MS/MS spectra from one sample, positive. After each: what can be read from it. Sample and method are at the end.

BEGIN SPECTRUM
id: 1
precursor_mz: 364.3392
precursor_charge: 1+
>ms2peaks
349.322 , 2
348.319 , 20
348.218 , 2
347.313 , 100 C20H43O4+ (loss of NH3)
303.193 , 2
286.284 , 1
285.279 , 3
241.251 , 2
197.225 , 5 C14H29+
155.176 , 1
153.098 , 2
152.101 , 6
151.096 , 96 C6H15O4+
141.160 , 2
133.084 , 29
127.147 , 3
125.132 , 1
113.133 , 4
107.069 , 7 C4H11O3+
99.116 , 2
89.061 , 45
85.100 , 6 C6H13+
END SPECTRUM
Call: Likely formula C20H42O4 ([M+NH4]+, ion C20H46NO4+). Eluted at 489 s.
Candidates for C20H42O4 [M+NH4]+, with the chance of each: 2-[2-(2-tetradecoxyethoxy)ethoxy]ethanol, CCCCCCCCCCCCCCOCCOCCOCCO: 47%; none of these: 53%

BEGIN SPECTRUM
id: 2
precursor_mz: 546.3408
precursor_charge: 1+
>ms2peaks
529.313 , 4 C31H45O7+ (loss of NH3)
355.188 , 2
315.183 , 2
314.181 , 24
313.179 , 100 C20H25O3+
296.171 , 5
295.168 , 22 C20H23O2+
285.183 , 3
277.156 , 5 C20H21O+
267.172 , 9 C19H23O+
255.135 , 2
253.121 , 3
251.142 , 2
249.160 , 2
239.177 , 2
225.127 , 3
211.110 , 2
207.115 , 2
191.106 , 2
171.078 , 2
163.111 , 2
139.110 , 4 C9H15O+
END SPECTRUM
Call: Likely formula C31H44O7 ([M+NH4]+, ion C31H48NO7+). Eluted at 508 s.

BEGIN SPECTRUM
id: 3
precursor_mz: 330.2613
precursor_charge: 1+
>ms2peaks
313.235 , 5 C18H33O4+ (loss of NH3)
239.161 , 1
202.115 , 2
201.110 , 23 C10H17O4+
184.103 , 5
183.100 , 39
145.048 , 3
128.042 , 8
127.039 , 100 C6H7O3+
100.048 , 2
99.045 , 17 C5H7O2+
71.087 , 2
END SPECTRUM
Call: Likely formula C18H32O4 ([M+NH4]+, ion C18H36NO4+). Eluted at 511 s.

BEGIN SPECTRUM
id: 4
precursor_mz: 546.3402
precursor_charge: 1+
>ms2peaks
529.310 , 5 C31H45O7+ (loss of NH3)
355.189 , 1
315.185 , 3
314.181 , 22
313.178 , 100 C20H25O3+
296.171 , 4
295.167 , 22 C20H23O2+
285.182 , 3
277.156 , 3
268.174 , 2
267.171 , 6 C19H23O+
255.135 , 2
253.120 , 2
249.161 , 1
239.183 , 1
237.126 , 2
225.124 , 3
213.126 , 2
211.109 , 2
191.105 , 2
139.111 , 4
123.081 , 2
END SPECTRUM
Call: Likely formula C31H44O7 ([M+NH4]+, ion C31H48NO7+). Likely class: Prenol lipids. Eluted at 511 s.

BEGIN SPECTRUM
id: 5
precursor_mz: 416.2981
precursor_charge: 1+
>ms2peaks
399.271 , 1
375.157 , 1
340.254 , 3
339.252 , 10 C20H35O4+ (loss of C2H7NO2)
229.134 , 2
228.129 , 16
227.126 , 100 C12H19O4+
209.113 , 2
189.074 , 5 C8H13O5+
181.119 , 1
173.076 , 2
172.069 , 8
171.064 , 97 C8H11O4+
155.065 , 2
154.056 , 4
153.053 , 37 C8H9O3+
135.043 , 4
125.059 , 6 C7H9O2+
END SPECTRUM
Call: The ion is C22H42NO6+. Eluted at 512 s.

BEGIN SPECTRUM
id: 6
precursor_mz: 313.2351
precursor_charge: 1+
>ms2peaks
201.111 , 8 C10H17O4+
184.104 , 4
183.101 , 25 C10H15O3+
145.049 , 3
128.042 , 8
127.039 , 100 C6H7O3+
99.044 , 33 C5H7O2+
81.035 , 1
71.088 , 2
END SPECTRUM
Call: Likely formula C18H32O4 ([M+H]+, ion C18H33O4+). Eluted at 514 s.

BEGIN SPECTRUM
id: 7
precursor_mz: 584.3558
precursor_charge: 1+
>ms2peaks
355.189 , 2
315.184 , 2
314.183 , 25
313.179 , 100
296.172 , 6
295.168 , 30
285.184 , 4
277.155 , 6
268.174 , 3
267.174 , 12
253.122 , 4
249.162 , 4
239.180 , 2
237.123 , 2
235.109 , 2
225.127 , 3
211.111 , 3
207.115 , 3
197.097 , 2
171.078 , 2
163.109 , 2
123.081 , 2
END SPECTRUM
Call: The ion is C32H51NNaO7+. This ion alone may not settle the call. Eluted at 515 s.

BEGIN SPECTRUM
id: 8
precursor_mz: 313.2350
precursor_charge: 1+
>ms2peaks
201.111 , 6 C10H17O4+
184.103 , 4
183.101 , 27 C10H15O3+
145.049 , 3
128.042 , 7
127.039 , 100 C6H7O3+
100.048 , 1
99.045 , 31 C5H7O2+
71.089 , 1
END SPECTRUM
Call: Likely formula C18H32O4 ([M+H]+, ion C18H33O4+). Likely class: Fatty Acyls. Eluted at 515 s.

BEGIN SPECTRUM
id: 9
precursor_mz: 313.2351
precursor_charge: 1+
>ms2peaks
295.175 , 1
201.111 , 5 C10H17O4+
184.104 , 3
183.101 , 29 C10H15O3+
145.049 , 3
128.042 , 6
127.039 , 100 C6H7O3+
100.049 , 2
99.045 , 32 C5H7O2+
END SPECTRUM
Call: Likely formula C18H32O4 ([M+H]+, ion C18H33O4+). Eluted at 516 s.

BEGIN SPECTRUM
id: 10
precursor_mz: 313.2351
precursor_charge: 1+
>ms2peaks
295.167 , 3
201.112 , 8 C10H17O4+
184.104 , 4
183.101 , 32 C10H15O3+
145.049 , 3
128.042 , 9
127.039 , 100 C6H7O3+
100.047 , 2
99.045 , 29 C5H7O2+
81.034 , 1
END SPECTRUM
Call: Likely formula C18H32O4 ([M+H]+, ion C18H33O4+). Eluted at 517 s.

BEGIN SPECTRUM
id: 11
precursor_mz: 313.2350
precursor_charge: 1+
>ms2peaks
295.168 , 10
285.182 , 2
277.156 , 2
267.174 , 6
239.179 , 2
225.126 , 2
213.126 , 2
212.116 , 2
201.110 , 7 C10H17O4+
199.115 , 2
197.128 , 2
184.104 , 4
183.101 , 39 C10H15O3+
173.097 , 2
171.081 , 2
163.109 , 3
161.134 , 2
128.042 , 6
127.038 , 100 C6H7O3+
123.082 , 4 C8H11O+
107.087 , 2
99.045 , 24 C5H7O2+
END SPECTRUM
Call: Likely formula C18H32O4 ([M+H]+, ion C18H33O4+). Eluted at 518 s.

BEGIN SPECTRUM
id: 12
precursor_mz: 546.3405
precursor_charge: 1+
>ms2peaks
529.314 , 4 C31H45O7+ (loss of NH3)
355.189 , 3
315.184 , 3
314.182 , 24
313.179 , 100 C20H25O3+
296.172 , 5
295.168 , 23 C20H23O2+
285.183 , 3
277.158 , 4
268.175 , 1
267.173 , 7 C19H23O+
255.135 , 2
253.120 , 3
249.162 , 2
237.126 , 2
225.127 , 3
211.111 , 2
209.130 , 1
207.115 , 2
191.106 , 1
139.111 , 8 C9H15O+
119.085 , 2
END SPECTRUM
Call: Likely formula C31H44O7 ([M+NH4]+, ion C31H48NO7+). Eluted at 519 s.

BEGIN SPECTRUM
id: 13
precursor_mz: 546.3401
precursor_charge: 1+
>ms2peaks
530.320 , 2
529.314 , 4 C31H45O7+ (loss of NH3)
355.188 , 3
315.185 , 2
314.182 , 25
313.179 , 100 C20H25O3+
296.171 , 4
295.168 , 21 C20H23O2+
285.183 , 4
277.157 , 4 C20H21O+
268.176 , 2
267.172 , 9 C19H23O+
255.136 , 2
253.120 , 3
251.141 , 2
225.125 , 2
211.109 , 2
207.115 , 2
191.106 , 2
139.111 , 8 C9H15O+
123.080 , 2
119.084 , 2
END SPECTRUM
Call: Likely formula C31H44O7 ([M+NH4]+, ion C31H48NO7+). Eluted at 520 s.

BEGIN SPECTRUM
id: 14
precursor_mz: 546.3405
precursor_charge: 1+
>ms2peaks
530.318 , 1
529.317 , 4
355.190 , 2
315.184 , 2
314.182 , 23
313.179 , 100 C20H25O3+
296.172 , 4
295.167 , 22 C20H23O2+
285.184 , 4
277.158 , 3
268.177 , 2
267.173 , 8 C19H23O+
255.135 , 2
253.120 , 2
251.142 , 2
237.126 , 2
225.126 , 3
211.111 , 2
207.114 , 2
163.109 , 2
139.111 , 8 C9H15O+
123.080 , 1
END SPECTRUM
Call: Likely formula C31H44O7 ([M+NH4]+, ion C31H48NO7+). Eluted at 521 s.

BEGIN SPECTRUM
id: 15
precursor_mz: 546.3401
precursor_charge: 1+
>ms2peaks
530.315 , 1
529.316 , 4 C31H45O7+ (loss of NH3)
355.190 , 3
315.186 , 2
314.182 , 22
313.179 , 100 C20H25O3+
296.172 , 5
295.168 , 22 C20H23O2+
285.184 , 4
277.157 , 3
268.175 , 1
267.174 , 8 C19H23O+
255.137 , 2
253.121 , 2
251.143 , 1
237.126 , 2
225.126 , 2
211.111 , 1
207.114 , 2
171.080 , 1
139.112 , 7 C9H15O+
119.085 , 2
END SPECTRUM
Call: Likely formula C31H44O7 ([M+NH4]+, ion C31H48NO7+). Likely class: Prenol lipids. Eluted at 521 s.

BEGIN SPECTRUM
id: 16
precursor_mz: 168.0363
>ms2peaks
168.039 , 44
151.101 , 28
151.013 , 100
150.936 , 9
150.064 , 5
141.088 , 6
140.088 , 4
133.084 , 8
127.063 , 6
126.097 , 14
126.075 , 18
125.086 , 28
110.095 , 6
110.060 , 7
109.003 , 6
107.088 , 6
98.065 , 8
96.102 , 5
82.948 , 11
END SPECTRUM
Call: Unassigned. Eluted at 524 s.

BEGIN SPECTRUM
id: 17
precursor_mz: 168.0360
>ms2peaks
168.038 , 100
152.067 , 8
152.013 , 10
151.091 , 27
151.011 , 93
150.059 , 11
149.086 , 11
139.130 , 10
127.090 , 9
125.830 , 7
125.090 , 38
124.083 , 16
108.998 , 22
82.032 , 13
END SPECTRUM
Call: Unknown. Eluted at 526 s.

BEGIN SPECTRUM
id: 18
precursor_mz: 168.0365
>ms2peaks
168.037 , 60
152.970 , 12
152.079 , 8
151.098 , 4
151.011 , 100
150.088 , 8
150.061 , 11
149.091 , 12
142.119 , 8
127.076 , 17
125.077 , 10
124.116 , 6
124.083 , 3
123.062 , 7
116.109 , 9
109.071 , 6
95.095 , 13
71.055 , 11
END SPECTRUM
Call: Unknown. Eluted at 528 s.

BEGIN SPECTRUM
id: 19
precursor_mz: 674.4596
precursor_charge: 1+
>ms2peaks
674.459 , 9 C39H64NO8+ (precursor)
602.377 , 7
601.372 , 19 C35H53O8+ (loss of C4H11N)
583.359 , 6
547.317 , 7
546.314 , 36
545.311 , 100 C31H45O8+
528.306 , 12
527.299 , 32
490.250 , 22
489.248 , 72 C27H37O8+
472.238 , 6
471.238 , 18
434.189 , 10
433.184 , 45 C23H29O8+
415.175 , 12
379.246 , 9 C22H35O5+
324.187 , 13
323.184 , 70 C18H27O5+
268.125 , 6
267.122 , 41 C14H19O5+
219.174 , 4 C15H23O+
END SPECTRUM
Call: Likely formula C39H60O8 ([M+NH4]+, ion C39H64NO8+). Likely class: Benzene and substituted derivatives. Eluted at 532 s.
Candidates for C39H60O8 [M+NH4]+, with the chance of each: CC(C)(C)c1cc(CCC(=O)OCC(CO)(CO)COC(=O)CCc2cc(C(C)(C)C)c(O)c(C(C)(C)C)c2)cc(C(C)(C)C)c1O: 54%; none of these: 46%

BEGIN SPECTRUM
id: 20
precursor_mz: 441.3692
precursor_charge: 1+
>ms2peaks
441.372 , 100 C30H49O2+ (precursor)
425.376 , 24
423.361 , 5 C30H47O+ (loss of H2O)
345.313 , 18 C24H41O+ (loss of C6H8O)
328.307 , 9
327.303 , 28 C24H39+
217.195 , 11 C16H25+
207.173 , 9 C14H23O+
203.177 , 11 C15H23+
192.182 , 7
191.178 , 40 C14H23+
189.162 , 8 C14H21+
175.144 , 5
163.147 , 9 C12H19+
149.131 , 6 C11H17+
147.117 , 5 C11H15+
137.132 , 13 C10H17+
135.116 , 10 C10H15+
123.116 , 9 C9H15+
109.101 , 7 C8H13+
97.066 , 9 C6H9O+
95.086 , 7 C7H11+
END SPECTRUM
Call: The ion is C30H49O2+. Eluted at 535 s.

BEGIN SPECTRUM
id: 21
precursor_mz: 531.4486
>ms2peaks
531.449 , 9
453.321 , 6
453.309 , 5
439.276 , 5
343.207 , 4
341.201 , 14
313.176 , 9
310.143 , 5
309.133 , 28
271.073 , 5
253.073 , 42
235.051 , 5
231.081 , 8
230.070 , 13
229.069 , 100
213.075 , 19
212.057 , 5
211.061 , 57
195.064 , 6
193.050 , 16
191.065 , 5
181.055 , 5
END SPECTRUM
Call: Unknown. Eluted at 535 s.

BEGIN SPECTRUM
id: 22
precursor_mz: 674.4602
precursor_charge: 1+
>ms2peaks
674.468 , 5 C39H64NO8+ (precursor)
639.443 , 4
602.376 , 8
601.373 , 16 C35H53O8+ (loss of C4H11N)
583.364 , 4
547.314 , 8
546.314 , 28
545.309 , 100 C31H45O8+
528.305 , 8
527.300 , 30
490.251 , 11
489.248 , 73 C27H37O8+
471.236 , 23
434.194 , 8
433.186 , 49 C23H29O8+
416.183 , 5
415.174 , 11
379.248 , 16 C22H35O5+
324.184 , 12
323.184 , 60 C18H27O5+
267.122 , 41 C14H19O5+
219.172 , 5 C15H23O+
END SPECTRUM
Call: Likely formula C39H60O8 ([M+NH4]+, ion C39H64NO8+). Eluted at 536 s.
Candidates for C39H60O8 [M+NH4]+, with the chance of each: CC(C)(C)c1cc(CCC(=O)OCC(CO)(CO)COC(=O)CCc2cc(C(C)(C)C)c(O)c(C(C)(C)C)c2)cc(C(C)(C)C)c1O: 54%; none of these: 46%

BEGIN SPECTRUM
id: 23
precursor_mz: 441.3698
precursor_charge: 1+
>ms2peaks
441.372 , 100 C30H49O2+ (precursor)
425.374 , 6
423.359 , 5 C30H47O+ (loss of H2O)
346.317 , 5
345.314 , 15 C24H41O+ (loss of C6H8O)
328.306 , 8
327.303 , 31 C24H39+
217.195 , 10 C16H25+
207.173 , 9 C14H23O+
203.179 , 11 C15H23+
191.178 , 35 C14H23+
189.163 , 9 C14H21+
177.164 , 5 C13H21+
163.147 , 7 C12H19+
161.133 , 6 C12H17+
149.132 , 5 C11H17+
137.132 , 13 C10H17+
135.116 , 9 C10H15+
123.116 , 9 C9H15+
109.102 , 6 C8H13+
97.066 , 10 C6H9O+
95.087 , 7
END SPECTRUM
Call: The ion is C30H49O2+. Eluted at 536 s.

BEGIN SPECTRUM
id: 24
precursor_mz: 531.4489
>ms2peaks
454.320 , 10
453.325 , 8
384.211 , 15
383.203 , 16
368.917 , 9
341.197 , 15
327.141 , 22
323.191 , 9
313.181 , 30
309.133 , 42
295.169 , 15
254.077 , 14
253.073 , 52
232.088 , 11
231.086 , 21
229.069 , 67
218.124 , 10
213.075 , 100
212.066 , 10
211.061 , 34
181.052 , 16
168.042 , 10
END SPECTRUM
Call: Unassigned. Eluted at 536 s.

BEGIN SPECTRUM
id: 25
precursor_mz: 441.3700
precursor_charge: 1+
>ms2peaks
441.373 , 100 C30H49O2+ (precursor)
423.364 , 4 C30H47O+ (loss of H2O)
345.312 , 16 C24H41O+ (loss of C6H8O)
328.305 , 6
327.304 , 33 C24H39+
315.267 , 5 C22H35O+
217.195 , 8 C16H25+
207.173 , 8 C14H23O+
203.179 , 12 C15H23+
192.180 , 6
191.178 , 38 C14H23+
189.162 , 8 C14H21+
177.161 , 6
163.147 , 8 C12H19+
161.132 , 7 C12H17+
149.130 , 5
137.133 , 18 C10H17+
135.115 , 10 C10H15+
123.117 , 10 C9H15+
109.101 , 9 C8H13+
97.066 , 11 C6H9O+
95.086 , 11 C7H11+
END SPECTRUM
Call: The ion is C30H49O2+. Eluted at 538 s.

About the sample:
Source given for the study: eudicotyledons
Mass spectrometer: Maxis II q-TOF
Preparation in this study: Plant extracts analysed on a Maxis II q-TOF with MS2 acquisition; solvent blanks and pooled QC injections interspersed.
Material: main branch
Title: Various plant parts
